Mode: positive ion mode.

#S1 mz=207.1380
Large, >40%: 85.0648 [C5H9O+]	107.0855 [C8H11+]	109.0648 [C7H9O+ loss of C6H10O]	111.0804 [C7H11O+ loss of C6H8O]	147.1167 [C11H15+ loss of C2H4O2]	149.0961 [C10H13O+ loss of C3H6O]	165.1273 [C11H17O+ loss of C2H2O]	189.1272 [C13H17O+ loss of H2O]	207.1379 [C13H19O2+ precursor] | Medium, 10-40%: 85.0285 [C4H5O2+]	93.0699 [C7H9+]	95.0491 [C6H7O+]	95.0855 [C7H11+]	97.0648 [C6H9O+]	105.0698 [C8H9+]	119.0855 [C9H11+ loss of C4H8O2]	121.1011	123.0803	123.1167 [C9H15+ loss of C4H4O2]	133.1011	137.0960 [C9H13O+ loss of C4H6O]	147.0804 [C10H11O+ loss of C3H8O]	151.0753 [C9H11O2+ loss of C4H8]	156.0934 [C12H12+•]	161.0961 [C11H13O+ loss of C2H6O]	161.1324 [C12H17+ loss of CH2O2]	171.1167 [C13H15+ loss of 2 H2O]	174.1038 [C12H14O+•]
Annotation?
The ion is C13H19O2+. Observed at 453 s.
Structure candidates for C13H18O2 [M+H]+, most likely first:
  0.06 4-Oxo-b-ionone, CC(=O)C=CC1=C(C)C(=O)CCC1(C)C
  0.04 CC1=CCC2(O1)C(C)=CC(=O)CC2(C)C
  0.04 3,5,5-trimethyl-4-[(E)-3-oxobut-1-enyl]cyclohex-3-en-1-one, CC(=O)C=CC1=C(C)CC(=O)CC1(C)C
  0.86 other

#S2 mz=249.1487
Large, >40%: 249.1484 [C15H21O3+ precursor] | Medium, 10-40%: 189.1272 [C13H17O+ loss of C2H4O2]	194.0936 [C11H14O3+•]	207.1015 [C12H15O3+ loss of C3H6]	217.1221 [C14H17O2+ loss of CH4O]	231.1376 [C15H19O2+ loss of H2O] | Small, <10%: 95.0491 [C6H7O+]	105.0698 [C8H9+]	107.0854 [C8H11+]	119.0854 [C9H11+]	121.1011	123.0440 [C7H7O2+]	133.1011	135.0803	137.0596 [C8H9O2+]	145.1010	147.0803 [C10H11O+]	147.1167 [C11H15+]	157.1011 [C12H13+ loss of C3H8O3]	161.0959 [C11H13O+ loss of C4H8O2]	171.1167 [C13H15+ loss of C2H6O3]	175.0752 [C11H11O2+ loss of C4H10O]	175.1114 [C12H15O+ loss of C3H6O2]	185.1324 [C14H17+ loss of CH2O2 + H2O]	189.0904 [C12H13O2+ loss of C3H8O]	203.1429 [C14H19O+ loss of CH2O2]	207.1363	231.1015
Best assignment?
The ion is C15H21O3+. Observed at 455 s.

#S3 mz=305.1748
Large, >40%: 287.1638 [C18H23O3+ loss of H2O]	305.1741 [C18H25O4+ precursor] | Medium, 10-40%: 81.0700 [C6H9+]	93.0699 [C7H9+]	95.0491 [C6H7O+]	95.0855 [C7H11+]	99.0440 [C5H7O2+]	105.0697 [C8H9+]	107.0854 [C8H11+]	109.0648 [C7H9O+]	109.1011 [C8H13+]	111.0804 [C7H11O+]	119.0855 [C9H11+]	121.1011	133.1010	135.0803	145.1011	151.0753 [C9H11O2+]	159.1166 [C12H15+]	161.0960 [C11H13O+]	165.0909 [C10H13O2+]	203.1065 [C13H15O2+]	205.1219 [C13H17O2+]	227.1429 [C16H19O+ loss of C2H6O3]	245.1536 [C16H21O2+ loss of C2H4O2]	259.1690 [C17H23O2+ loss of CH2O2]	263.1639 [C16H23O3+ loss of C2H2O]	269.1533 [C18H21O2+ loss of 2 H2O]
What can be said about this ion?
The ion is C18H25O4+. Observed at 455 s.

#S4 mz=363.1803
Large, >40%: 345.1697 [C20H25O5+ loss of H2O]	363.1788 [C20H27O6+ precursor] | Medium, 10-40%: 81.0700 [C6H9+]	93.0699 [C7H9+]	95.0492 [C6H7O+]	95.0855 [C7H11+]	99.0441 [C5H7O2+]	105.0699 [C8H9+]	107.0854 [C8H11+]	109.0647 [C7H9O+]	109.1012 [C8H13+]	119.0855 [C9H11+]	121.1012	133.1010	135.0801	145.1012	149.0961 [C10H13O+]	159.1169 [C12H15+]	161.0960 [C11H13O+]	181.0858 [C10H13O3+]	243.1379 [C16H19O2+]	281.0922	285.1488 [C18H21O3+ loss of C2H6O3]	299.1643 [C19H23O3+ loss of CH2O2 + H2O]	303.1593 [C18H23O4+ loss of C2H4O2]	313.1166	317.1751 [C19H25O4+ loss of CH2O2]	327.1589 [C20H23O4+ loss of 2 H2O]
Best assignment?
The ion is C20H27O6+. Observed at 456 s.

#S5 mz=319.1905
Large, >40%: 109.0648 [C7H9O+]	109.1011 [C8H13+]	165.1273 [C11H17O+]	179.0702 [C10H11O3+]	319.1905 [C19H27O4+ precursor] | Medium, 10-40%: 81.0700 [C6H9+]	95.0491 [C6H7O+]	95.0855 [C7H11+]	107.0855 [C8H11+]	111.0440 [C6H7O2+]	121.1011	135.1167 [C10H15+]	139.0389 [C7H7O3+]	155.0702 [C8H11O3+]	191.1429 [C13H19O+]	245.1172 [C15H17O3+ loss of C4H10O]	301.1801 [C19H25O3+ loss of H2O] | Small, <10%: 93.0699 [C7H9+]	119.0854 [C9H11+]	123.1167 [C9H15+]	133.1011	135.0803	137.0597 [C8H9O2+]	147.1168 [C11H15+]	163.1118 [C11H15O+]	173.0961 [C12H13O+]	189.1273 [C13H17O+]	229.1586 [C16H21O+ loss of C3H6O3]
Annotation?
The ion is C19H27O4+. Observed at 457 s.

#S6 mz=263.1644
Large, >40%: 263.1641 [C16H23O3+ precursor] | Medium, 10-40%: 147.0803 [C10H11O+]	161.0960 [C11H13O+] | Small, <10%: 81.0700 [C6H9+]	95.0491 [C6H7O+]	105.0699 [C8H9+]	107.0855 [C8H11+]	109.0647 [C7H9O+]	119.0855 [C9H11+]	125.0596	133.1011	135.0803	143.0854 [C11H11+]	145.1010	149.0960 [C10H13O+]	157.1012 [C12H13+]	159.1168 [C12H15+]	163.0752 [C10H11O2+]	175.1116 [C12H15O+ loss of C4H8O2]	175.1480 [C13H19+ loss of C3H4O3]	179.1065 [C11H15O2+ loss of C5H8O]	185.1323	189.0909 [C12H13O2+ loss of C4H10O]	199.1480 [C15H19+ loss of CH2O2 + H2O]	203.1429 [C14H19O+ loss of C2H4O2]	207.1014 [C12H15O3+ loss of C4H8]	227.1429 [C16H19O+ loss of 2 H2O]	245.1536 [C16H21O2+ loss of H2O]
Which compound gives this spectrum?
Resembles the [M+H-H2O]+ spectrum of Walleminone (C=C1CC(O)C(O)C(C)C(=O)CC2C1CC2(C)C, m/z 235.1693); the precursor differs by +CO. That gives C16H23O3+. Treat the relationship as a lead only. Observed at 457 s.

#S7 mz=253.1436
Large, >40%: 81.0700 [C6H9+]	85.0649 [C5H9O+]	93.0699 [C7H9+]	95.0855 [C7H11+]	105.0699 [C8H9+]	107.0855 [C8H11+]	109.1012 [C8H13+]	119.0855 [C9H11+]	125.0596 [C7H9O2+]	133.1011	137.0596 [C8H9O2+]	137.0959 [C9H13O+]	147.1168 [C11H15+]	151.0753 [C9H11O2+]	175.1118 [C12H15O+ loss of C2H6O3]	179.0703 [C10H11O3+ loss of C4H10O]	179.1065 [C11H15O2+ loss of C3H6O2]	189.1274 [C13H17O+ loss of CH2O2 + H2O]	193.1222 [C12H17O2+ loss of C2H4O2]	207.1379 [C13H19O2+ loss of CH2O2]	217.1225 [C14H17O2+ loss of 2 H2O]	235.1327 [C14H19O3+ loss of H2O]	235.1694	253.1434 [C14H21O4+ precursor] | Medium, 10-40%: 109.0648 [C7H9O+]	161.0960 [C11H13O+ loss of C3H8O3]	161.1325 [C12H17+ loss of C2H4O4]	165.0909 [C10H13O2+ loss of C4H8O2]
Annotation?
The ion is C14H21O4+. Observed at 458 s.

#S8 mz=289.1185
Large, >40%: 289.1182 [C15H17N2O4+ precursor] | Medium, 10-40%: 243.1133 [C14H15N2O2+ loss of CH2O2]	271.1078 [C15H15N2O3+ loss of H2O] | Small, <10%: 99.0453	107.0868	109.0661	119.0855 [C9H11+]	120.0808 [C8H10N+]	121.0647 [C8H9O+]	135.0804	137.0961 [C9H13O+]	149.0962 [C10H13O+]	160.0996	173.0956 [C12H13O+]	175.1238 [C11H15N2+]	186.0547 [C11H8NO2+]	188.0943 [C11H12N2O+•]	200.0716 [C12H10NO2+ loss of C3H7NO2]	203.1182 [C12H15N2O+ loss of C3H2O3]	214.0731	215.1187 [C13H15N2O+ loss of C2H2O3]	226.0864 [C14H12NO2+ loss of CH5NO2]	228.0891	229.0977 [C13H13N2O2+ loss of C2H4O2]	229.1231	261.1236 [C14H17N2O3+ loss of CO]	271.1323	271.1681
What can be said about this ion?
Ion C15H17N2O4+, likely [M+H]+ of C15H16N2O4; structure open. Observed at 459 s.

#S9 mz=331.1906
Large, >40%: 135.1168 [C10H15+]	165.1274 [C11H17O+]	271.1692 [C18H23O2+ loss of C2H4O2]	285.1849 [C19H25O2+ loss of CH2O2]	331.1904 [C20H27O4+ precursor] | Medium, 10-40%: 81.0701 [C6H9+]	93.0699 [C7H9+]	95.0492 [C6H7O+]	105.0700 [C8H9+]	107.0855 [C8H11+]	109.0648 [C7H9O+]	109.1012 [C8H13+]	119.0856 [C9H11+]	121.0647 [C8H9O+]	121.1012	125.0597 [C7H9O2+]	135.0440 [C8H7O2+]	145.1012	161.0960 [C11H13O+]	163.1119 [C11H15O+]	173.0961 [C12H13O+]	187.1115 [C13H15O+]	201.0908 [C13H13O2+]	214.0863	215.1068 [C14H15O2+]	243.1743 [C17H23O+ loss of C3H4O3]	256.0969	313.1801 [C20H25O3+ loss of H2O]
What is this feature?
The ion is C20H27O4+. Observed at 459 s.

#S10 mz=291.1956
Large, >40%: 135.0804 | Medium, 10-40%: 93.0700 [C7H9+]	95.0856 [C7H11+]	99.0441 [C5H7O2+]	107.0855 [C8H11+]	109.0648 [C7H9O+]	119.0855 [C9H11+]	121.1012	137.0961 [C9H13O+]	145.1012	149.0962 [C10H13O+]	215.1432 [C15H19O+ loss of C3H8O2]	245.1283	273.1849 [C18H25O2+ loss of H2O]	291.1959 [C18H27O3+ precursor] | Small, <10%: 81.0700 [C6H9+]	105.0699 [C8H9+]	109.1013 [C8H13+]	157.1012 [C12H13+]	161.0961 [C11H13O+]	163.1117 [C11H15O+]	171.1169 [C13H15+]	189.1273 [C13H17O+]	231.1382 [C15H19O2+ loss of C3H8O]	231.1740 [C16H23O+ loss of C2H4O2]	233.1539 [C15H21O2+ loss of C3H6O]	263.0898	273.1490
Which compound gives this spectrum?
Ion C18H27O3+, likely [M+H]+ of C18H26O3; structure open. Observed at 461 s.
Structure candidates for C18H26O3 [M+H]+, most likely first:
  0.09 15,16-bisnor-13-oxo-8(17),11Elabdadien-19-oic acid, C=C1CCC2C(C)(C(=O)O)CCCC2(C)C1C=CC(C)=O
  0.04 CC(=O)C=CC=C(C)C=CC12OC1(C)CC(O)CC2(C)C (in silico)
  0.87 other

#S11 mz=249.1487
Large, >40%: 95.0491 [C6H7O+]	249.1482 [C15H21O3+ precursor] | Medium, 10-40%: 93.0698 [C7H9+]	105.0699 [C8H9+]	107.0855 [C8H11+]	109.0648 [C7H9O+]	109.1012 [C8H13+]	119.0856 [C9H11+]	121.1011	123.0441 [C7H7O2+]	133.1011	143.0855 [C11H11+]	145.1012	147.0804 [C10H11O+]	147.1168 [C11H15+]	157.1013 [C12H13+ loss of C3H8O3]	161.0962 [C11H13O+ loss of C4H8O2]	171.1167 [C13H15+ loss of C2H6O3]	173.0962 [C12H13O+ loss of C3H8O2]	185.1324 [C14H17+ loss of CH2O2 + H2O]	189.0905 [C12H13O2+ loss of C3H8O]	189.1272 [C13H17O+ loss of C2H4O2]	191.1068 [C12H15O2+ loss of C3H6O]	203.1067 [C13H15O2+ loss of C2H6O]	203.1431 [C14H19O+ loss of CH2O2]	207.1379 [C13H19O2+ loss of C2H2O]	213.1273 [C15H17O+ loss of 2 H2O]	231.1380 [C15H19O2+ loss of H2O]
Best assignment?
The ion is C15H21O3+. Observed at 461 s.

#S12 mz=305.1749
Large, >40%: 305.1745 [C18H25O4+ precursor] | Medium, 10-40%: 81.0701 [C6H9+]	93.0699 [C7H9+]	95.0492 [C6H7O+]	95.0855 [C7H11+]	99.0440 [C5H7O2+]	105.0699 [C8H9+]	107.0855 [C8H11+]	109.0648 [C7H9O+]	109.1012 [C8H13+]	121.1012	133.1011	135.0804	145.1012	151.0754 [C9H11O2+]	157.1012 [C12H13+]	159.1168 [C12H15+]	161.0961 [C11H13O+]	163.0755 [C10H11O2+]	187.1117 [C13H15O+]	203.1060 [C13H15O2+]	227.1429 [C16H19O+ loss of C2H6O3]	241.1586 [C17H21O+ loss of CH2O2 + H2O]	245.1173 [C15H17O3+ loss of C3H8O]	245.1536 [C16H21O2+ loss of C2H4O2]	259.1683 [C17H23O2+ loss of CH2O2]	269.1534 [C18H21O2+ loss of 2 H2O]	287.1640 [C18H23O3+ loss of H2O]
Which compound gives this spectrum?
The ion is C18H25O4+. Observed at 461 s.

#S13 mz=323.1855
Large, >40%: 75.0443 [C3H7O2+]	81.0700 [C6H9+]	95.0855 [C7H11+]	99.0440 [C5H7O2+]	107.0855 [C8H11+]	109.1012 [C8H13+]	119.0854 [C9H11+]	121.1010	133.1011	287.1641 [C18H23O3+ loss of 2 H2O]	305.1738 [C18H25O4+ loss of H2O]	323.1842 [C18H27O5+ precursor] | Medium, 10-40%: 93.0699 [C7H9+]	95.0492 [C6H7O+]	97.0648 [C6H9O+]	105.0699 [C8H9+]	109.0648 [C7H9O+]	123.0802	135.0803	145.1012	147.1166 [C11H15+]	149.0961 [C10H13O+]	151.0754 [C9H11O2+]	159.1167 [C12H15+]	161.0961 [C11H13O+]	175.1115 [C12H15O+]	245.1536 [C16H21O2+ loss of C2H6O3]	259.1696 [C17H23O2+ loss of CH2O2 + H2O]
What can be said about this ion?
The ion is C18H27O5+. Observed at 462 s.

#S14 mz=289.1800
Large, >40%: 189.1272 [C13H17O+]	231.1380 [C15H19O2+ loss of C3H6O]	289.1796 [C18H25O3+ precursor] | Medium, 10-40%: 81.0700 [C6H9+]	83.0856 [C6H11+]	93.0698 [C7H9+]	95.0854 [C7H11+]	99.0440 [C5H7O2+]	105.0698 [C8H9+]	107.0855 [C8H11+]	109.0647 [C7H9O+]	109.1013 [C8H13+]	119.0854 [C9H11+]	133.1012	135.0803	145.1010	149.0598 [C9H9O2+]	159.1167 [C12H15+]	169.1010 [C13H13+]	173.0961 [C12H13O+]	187.1116 [C13H15O+]	213.1272 [C15H17O+ loss of C3H8O2]	229.1214 [C15H17O2+ loss of C3H8O]	229.1582 [C16H21O+ loss of C2H4O2]	247.1692 [C16H23O2+ loss of C2H2O]	271.1054	271.1341	271.1692 [C18H23O2+ loss of H2O]
Best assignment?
The ion is C18H25O3+. Observed at 462 s.

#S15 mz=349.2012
Large, >40%: 109.1011 [C8H13+]	285.1849 [C19H25O2+ loss of CH2O2 + H2O]	313.1799 [C20H25O3+ loss of 2 H2O]	331.1903 [C20H27O4+ loss of H2O]	349.1996 [C20H29O5+ precursor] | Medium, 10-40%: 81.0701 [C6H9+]	85.0648 [C5H9O+]	93.0699 [C7H9+]	95.0491 [C6H7O+]	95.0855 [C7H11+]	105.0699 [C8H9+]	107.0855 [C8H11+]	109.0648 [C7H9O+]	119.0854 [C9H11+]	121.1011	123.0804	133.1011	135.0804	145.1011	149.0960 [C10H13O+]	159.1168 [C12H15+]	161.0960 [C11H13O+]	173.0962 [C12H13O+]	187.1115 [C13H15O+]	192.0652	269.1897 [C19H25O+ loss of CH4O4]	271.1691 [C18H23O2+ loss of C2H6O3]	331.1539
Annotation?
The ion is C20H29O5+. Observed at 462 s.

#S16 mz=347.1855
Large, >40%: 329.1751 [C20H25O4+ loss of H2O]	347.1844 [C20H27O5+ precursor] | Medium, 10-40%: 81.0700 [C6H9+]	93.0699 [C7H9+]	95.0491 [C6H7O+]	95.0855 [C7H11+]	99.0441 [C5H7O2+]	105.0700 [C8H9+]	107.0855 [C8H11+]	109.0648 [C7H9O+]	109.1012 [C8H13+]	119.0855 [C9H11+]	121.1012	123.0804	131.0855 [C10H11+]	133.1012	135.0804	145.1010	149.0961 [C10H13O+]	159.1169 [C12H15+]	161.0960 [C11H13O+]	165.0908 [C10H13O2+]	269.1538 [C18H21O2+ loss of C2H6O3]	283.1693 [C19H23O2+ loss of CH2O2 + H2O]	287.1647 [C18H23O3+ loss of C2H4O2]	301.1801 [C19H25O3+ loss of CH2O2]	311.1641 [C20H23O3+ loss of 2 H2O]	329.1386
Which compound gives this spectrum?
The ion is C20H27O5+. Observed at 462 s.

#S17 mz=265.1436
Large, >40%: 177.0910 [C11H13O2+ loss of C4H8O2]	191.1066 [C12H15O2+ loss of C3H6O2]	205.1223 [C13H17O2+ loss of C2H4O2]	247.1329 [C15H19O3+ loss of H2O]	265.1435 [C15H21O4+ precursor] | Medium, 10-40%: 95.0855 [C7H11+]	105.0699 [C8H9+]	107.0855 [C8H11+]	119.0855 [C9H11+]	121.1010	127.0389 [C6H7O3+]	131.0855 [C10H11+]	133.1012	135.0804	145.1012	147.0804 [C10H11O+]	149.0962 [C10H13O+]	159.1168 [C12H15+]	161.0960 [C11H13O+]	163.1119 [C11H15O+]	173.0961 [C12H13O+ loss of C3H8O3]	173.1324 [C13H17+ loss of C2H4O4]	187.1118 [C13H15O+ loss of C2H6O3]	201.1273 [C14H17O+ loss of CH2O2 + H2O]	219.1373 [C14H19O2+ loss of CH2O2]	229.1227 [C15H17O2+ loss of 2 H2O]	233.1170 [C14H17O3+ loss of CH4O]	247.1694
Best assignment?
The ion is C15H21O4+. Observed at 463 s.

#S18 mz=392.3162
Large, >40%: 104.0706 [C4H10NO2+]	172.1331	392.3160 [C24H42NO3+ precursor] | Medium, 10-40%: 81.0700 [C6H9+]	87.0441 [C4H7O2+]	95.0855 [C7H11+]	105.0699 [C8H9+]	107.0855 [C8H11+]	109.1012 [C8H13+]	119.0855 [C9H11+]	123.1167 [C9H15+]	133.1011	147.1167 [C11H15+] | Small, <10%: 86.0601 [C4H8NO+]	91.0542 [C7H7+]	93.0699 [C7H9+]	97.0648	116.0706	121.1011	135.1167 [C10H15+]	139.1117	149.1325 [C11H17+]	161.1325 [C12H17+]	170.1175	203.1794 [C15H23+]	221.1899	324.2534	374.3051
What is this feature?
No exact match. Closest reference: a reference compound, CC(NCCCC(=O)O)C1CCC2C3CCC4CC(O)CCC4(C)C3CCC12C ([M+H]+ 406.3316), shifted by -14.0157 (-CH2). That gives C24H41NO3 ([M+H]+). The scaffold is a hypothesis. Observed at 464 s.

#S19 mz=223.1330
Large, >40%: 97.0284 [C5H5O2+]	121.1011	163.1117 [C11H15O+ loss of C2H4O2]	165.0910 [C10H13O2+ loss of C3H6O]	181.1222 [C11H17O2+ loss of C2H2O]	223.1327 [C13H19O3+ precursor] | Medium, 10-40%: 81.0700 [C6H9+]	93.0699 [C7H9+]	95.0855 [C7H11+]	97.0648 [C6H9O+]	105.0698 [C8H9+]	107.0855 [C8H11+]	109.0648 [C7H9O+]	119.0855 [C9H11+]	123.0804	125.0597 [C7H9O2+ loss of C6H10O]	125.0960 [C8H13O+ loss of C5H6O2]	135.0804	135.1167 [C10H15+ loss of C3H4O3]	137.0960 [C9H13O+ loss of C4H6O2]	139.1116 [C9H15O+ loss of C4H4O2]	145.1011	153.1273 [C10H17O+ loss of C3H2O2]	159.1168 [C12H15+ loss of CH2O2 + H2O]	177.1273 [C12H17O+ loss of CH2O2]	205.1223 [C13H17O2+ loss of H2O] | Small, <10%: 83.0493 [C5H7O+]	109.1012 [C8H13+]
Which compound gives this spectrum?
The ion is C13H19O3+. Observed at 464 s.

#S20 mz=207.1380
Large, >40%: 165.1273 [C11H17O+ loss of C2H2O] | Medium, 10-40%: 95.0491 [C6H7O+]	137.0596 [C8H9O2+ loss of C5H10]	147.1167 [C11H15+ loss of C2H4O2]	189.0909	207.1378 [C13H19O2+ precursor] | Small, <10%: 81.0700	91.0542	93.0699	95.0855	99.0440 [C5H7O2+]	105.0698 [C8H9+]	107.0855 [C8H11+]	109.0648 [C7H9O+ loss of C6H10O]	119.0854 [C9H11+ loss of C4H8O2]	121.1011	123.0803	131.0856	133.1011	137.0959	145.1010	147.0803	149.0961 [C10H13O+ loss of C3H6O]	151.0753 [C9H11O2+ loss of C4H8]	161.0961	161.1325	163.1115	189.1272 [C13H17O+ loss of H2O]
What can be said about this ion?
The ion is C13H19O2+. Observed at 464 s.

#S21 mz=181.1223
Large, >40%: 121.1011	149.0961 [C10H13O+ loss of CH4O]	181.1221 [C11H17O2+ precursor] | Medium, 10-40%: 93.0699 [C7H9+ loss of C4H8O2]	107.0855 [C8H11+ loss of C3H6O2]	109.0647 [C7H9O+ loss of C4H8O]	121.0647 [C8H9O+ loss of C3H8O]	125.0597 [C7H9O2+ loss of C4H8]	153.1273 [C10H17O+ loss of CO]	163.1117 [C11H15O+ loss of H2O] | Small, <10%: 79.0544 [C6H7+]	81.0701 [C6H9+]	83.0492 [C5H7O+ loss of C6H10O]	91.0541 [C7H7+ loss of C4H10O2]	95.0491 [C6H7O+ loss of C5H10O]	95.0854 [C7H11+ loss of C4H6O2]	97.0648 [C6H9O+ loss of C5H8O]	105.0699 [C8H9+ loss of C3H8O2]	107.0490 [C7H7O+ loss of C4H10O]	123.0803	135.0804	135.1167 [C10H15+ loss of CH2O2]	139.0754 [C8H11O2+ loss of C3H6]	139.1116 [C9H15O+ loss of C2H2O]	145.1011	149.0599	153.0910 [C9H13O2+ loss of C2H4]	163.0753
Best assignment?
The ion is C11H17O2+. Observed at 465 s.

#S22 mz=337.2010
Large, >40%: 151.0753 [C9H11O2+]	235.1328 [C14H19O3+]	337.2008 [C19H29O5+ precursor] | Medium, 10-40%: 85.0285 [C4H5O2+]	97.0284 [C5H5O2+]	107.0855 [C8H11+]	109.1012 [C8H13+]	189.1272 [C13H17O+]	207.1378 [C13H19O2+]	319.1902 [C19H27O4+ loss of H2O] | Small, <10%: 81.0700 [C6H9+]	84.0809	93.0699 [C7H9+]	95.0855 [C7H11+]	109.0647 [C7H9O+]	119.0854 [C9H11+]	121.1011	123.0804	129.0545 [C6H9O3+]	133.1010	145.1011	147.1166 [C11H15+]	149.0960 [C10H13O+]	161.0961 [C11H13O+]	175.1117 [C12H15O+]	217.1227 [C14H17O2+]	301.1799 [C19H25O3+ loss of 2 H2O]	305.1748 [C18H25O4+ loss of CH4O]
Identity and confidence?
The ion is C19H29O5+. Observed at 466 s.

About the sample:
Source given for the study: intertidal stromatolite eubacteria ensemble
MS platform: Q Exactive
Preparation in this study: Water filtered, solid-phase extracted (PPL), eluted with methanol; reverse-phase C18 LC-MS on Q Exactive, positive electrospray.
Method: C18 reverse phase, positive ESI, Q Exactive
Setting: stromatolite barrage pool
Material: pool water (dissolved organic matter)
Site: S7
Project: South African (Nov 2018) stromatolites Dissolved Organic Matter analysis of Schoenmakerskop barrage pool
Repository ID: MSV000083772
